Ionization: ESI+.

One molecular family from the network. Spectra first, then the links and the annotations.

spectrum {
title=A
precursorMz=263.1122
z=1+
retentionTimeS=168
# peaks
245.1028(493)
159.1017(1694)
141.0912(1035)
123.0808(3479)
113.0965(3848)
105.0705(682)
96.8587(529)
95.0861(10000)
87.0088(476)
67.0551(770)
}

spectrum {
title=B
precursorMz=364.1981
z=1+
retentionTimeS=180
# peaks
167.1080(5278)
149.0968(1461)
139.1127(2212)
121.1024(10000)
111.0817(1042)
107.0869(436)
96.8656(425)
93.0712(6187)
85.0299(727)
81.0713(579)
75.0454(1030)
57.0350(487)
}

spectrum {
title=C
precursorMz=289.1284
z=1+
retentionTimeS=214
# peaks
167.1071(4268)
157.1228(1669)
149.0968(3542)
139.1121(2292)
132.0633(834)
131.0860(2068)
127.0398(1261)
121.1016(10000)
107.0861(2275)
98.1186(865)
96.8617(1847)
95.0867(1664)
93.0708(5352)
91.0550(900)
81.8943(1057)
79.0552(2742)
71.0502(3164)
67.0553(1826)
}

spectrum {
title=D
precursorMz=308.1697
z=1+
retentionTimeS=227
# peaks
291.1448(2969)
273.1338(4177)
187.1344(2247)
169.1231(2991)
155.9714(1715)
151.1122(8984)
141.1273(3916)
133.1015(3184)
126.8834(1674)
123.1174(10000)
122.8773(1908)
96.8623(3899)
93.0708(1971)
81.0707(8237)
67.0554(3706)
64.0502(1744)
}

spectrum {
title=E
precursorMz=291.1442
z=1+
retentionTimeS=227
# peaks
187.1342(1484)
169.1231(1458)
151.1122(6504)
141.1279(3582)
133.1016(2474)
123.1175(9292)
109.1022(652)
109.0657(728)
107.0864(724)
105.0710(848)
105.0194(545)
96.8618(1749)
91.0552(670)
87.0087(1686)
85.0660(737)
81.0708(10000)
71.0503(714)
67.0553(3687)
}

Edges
B vs C: delta m/z 75.0697, +C3H9NO
E vs C: delta m/z 2.0157, +H2
E vs A: delta m/z 28.0320, +C2H4
D vs E: delta m/z 17.0256, +H3N

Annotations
B: [(2S,3R,4S,5S,6R)-3,4,5-trihydroxy-6-(hydroxymethyl)oxan-2-yl] (2E,6E)-8-hydroxy-2,6-dimethylocta-2,6-dienoate, C16H26O8, [M+NH4]+, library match (level 2). SMILES CC(=CCO)CCC=C(C)C(=O)OC1OC(CO)C(O)C(O)C1O Stereochemistry is not determined.
C: Ion C13H21O7+, likely [M+H]+ of C13H20O7; structure open.
E: The ion is C13H23O7+.
A: Ion C11H19O7+, likely [M+H]+ of C11H18O7; structure open. Class: Hydroxy acids and derivatives.
D: Ion C13H26NO7+, likely [M+NH4]+ of C13H22O7; structure open.
